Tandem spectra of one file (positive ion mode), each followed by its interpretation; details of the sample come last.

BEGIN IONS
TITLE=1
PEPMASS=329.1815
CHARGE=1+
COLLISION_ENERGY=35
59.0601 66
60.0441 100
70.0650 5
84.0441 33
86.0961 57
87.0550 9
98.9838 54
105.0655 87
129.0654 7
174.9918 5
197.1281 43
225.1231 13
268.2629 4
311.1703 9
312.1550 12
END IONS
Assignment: Ion C14H25N4O5+, likely [M+H]+ of C14H24N4O5; structure open. Confidence 0.96. Observed at 287 s.
Possible structures for C14H24N4O5 [M+H]+ (probability): CC(C)CC(NC(=O)C1CCC(=O)N1)C(=O)NC(CO)C(N)=O (in silico) 15%; none of these 85%
Peak formulas, by exact mass: 59.0601 C2H7N2+; 60.0441 C2H6NO+; 70.0650 C4H8N+; 84.0441 C4H6NO+; 86.0961 C5H12N+; 87.0550 C3H7N2O+; 105.0655 C3H9N2O2+; 129.0654 C5H9N2O2+; 197.1281 C10H17N2O2+; 225.1231 C11H17N2O3+; 311.1703 C14H23N4O4+ (loss of H2O); 312.1550 C14H22N3O5+ (loss of NH3)

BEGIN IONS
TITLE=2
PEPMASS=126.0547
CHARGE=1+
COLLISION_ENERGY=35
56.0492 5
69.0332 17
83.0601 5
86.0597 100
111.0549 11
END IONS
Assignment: Ion formula C6H8NO2+; adduct and structure open. Confidence 0.99. Observed at 288 s.
Possible structures for C6H7NO2 [M+H]+ (probability): 1-(2-oxoethenyl)pyrrolidin-2-one, O=C=CN1CCCC1=O 11%; none of these 89%
Peak formulas, by exact mass: 56.0492 C3H6N+ (loss of C3H2O2); 69.0332 C4H5O+ (loss of C2H3NO)

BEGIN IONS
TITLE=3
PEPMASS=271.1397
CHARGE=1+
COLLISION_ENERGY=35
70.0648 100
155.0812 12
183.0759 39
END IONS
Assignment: Ion C11H19N4O4+, likely [M+H]+ of C11H18N4O4; structure open. Confidence 0.97. Observed at 288 s.
Possible structures for C11H18N4O4 [M+H]+ (probability): CC(NC(=O)C1CCCN1C(=O)CNC=O)C(N)=O (in silico) 11%; CC(NC(=O)CNC(=O)C1CCCN1C=O)C(N)=O (in silico) 8%; none of these 81%
Peak formulas, by exact mass: 70.0648 C4H8N+; 155.0812 C7H11N2O2+; 183.0759 C8H11N2O3+ (loss of C3H8N2O)

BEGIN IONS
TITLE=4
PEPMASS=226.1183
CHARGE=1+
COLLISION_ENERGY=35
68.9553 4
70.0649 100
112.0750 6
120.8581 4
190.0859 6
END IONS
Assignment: Ion formula C10H16N3O3+; adduct and structure open. Confidence 0.97. Observed at 288 s.
Peak formulas, by exact mass: 70.0649 C4H8N+; 112.0750 C6H10NO+

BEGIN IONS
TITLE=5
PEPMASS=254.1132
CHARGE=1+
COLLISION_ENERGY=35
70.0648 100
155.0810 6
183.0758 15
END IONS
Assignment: Ion formula C11H16N3O4+; adduct and structure open. Confidence 0.99. Observed at 289 s.
Peak formulas, by exact mass: 70.0648 C4H8N+; 155.0810 C7H11N2O2+ (loss of C4H5NO2); 183.0758 C8H11N2O3+ (loss of C3H5NO)

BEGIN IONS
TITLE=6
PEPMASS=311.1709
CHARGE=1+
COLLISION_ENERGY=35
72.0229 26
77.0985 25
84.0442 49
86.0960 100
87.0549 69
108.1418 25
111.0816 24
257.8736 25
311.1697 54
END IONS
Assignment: Ion formula C14H23N4O4+; adduct and structure open. Confidence 0.99. Observed at 289 s.
Peak formulas, by exact mass: 84.0442 C4H6NO+; 86.0960 C5H12N+; 87.0549 C3H7N2O+; 311.1697 precursor

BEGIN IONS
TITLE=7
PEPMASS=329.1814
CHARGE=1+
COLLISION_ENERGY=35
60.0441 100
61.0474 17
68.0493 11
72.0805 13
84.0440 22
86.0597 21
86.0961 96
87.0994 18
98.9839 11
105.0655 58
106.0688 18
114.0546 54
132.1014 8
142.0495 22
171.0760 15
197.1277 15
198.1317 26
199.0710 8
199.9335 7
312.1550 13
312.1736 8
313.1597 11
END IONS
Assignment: Ion C14H25N4O5+, likely [M+H]+ of C14H24N4O5; structure open. Confidence 0.87. Observed at 290 s.
Peak formulas, by exact mass: 60.0441 C2H6NO+; 68.0493 C4H6N+; 72.0805 C4H10N+; 84.0440 C4H6NO+; 86.0597 C4H8NO+; 86.0961 C5H12N+; 105.0655 C3H9N2O2+; 114.0546 C5H8NO2+; 132.1014 C6H14NO2+; 142.0495 C6H8NO3+; 171.0760 C7H11N2O3+; 197.1277 C10H17N2O2+; 199.0710 C8H11N2O4+; 312.1550 C14H22N3O5+ (loss of NH3)

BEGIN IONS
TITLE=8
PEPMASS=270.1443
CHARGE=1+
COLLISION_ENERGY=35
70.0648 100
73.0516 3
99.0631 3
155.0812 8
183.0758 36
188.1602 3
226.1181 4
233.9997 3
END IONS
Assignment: Ion C12H20N3O4+, likely [M+H]+ of C12H19N3O4; structure open. Confidence 0.97. Observed at 291 s.
Peak formulas, by exact mass: 70.0648 C4H8N+; 155.0812 C7H11N2O2+; 183.0758 C8H11N2O3+ (loss of C4H9NO); 226.1181 C10H16N3O3+ (loss of C2H4O)

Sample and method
Organism: Homo sapiens
Mass spectrometer: Obitrap ID-X Tribrid
Clinical group: deceased body donor
Method: HILIC, positive ESI, metabolomics
Decomposition stage: Skeletonised
Time: 790 days post-mortem
Material: tibial bone
Title: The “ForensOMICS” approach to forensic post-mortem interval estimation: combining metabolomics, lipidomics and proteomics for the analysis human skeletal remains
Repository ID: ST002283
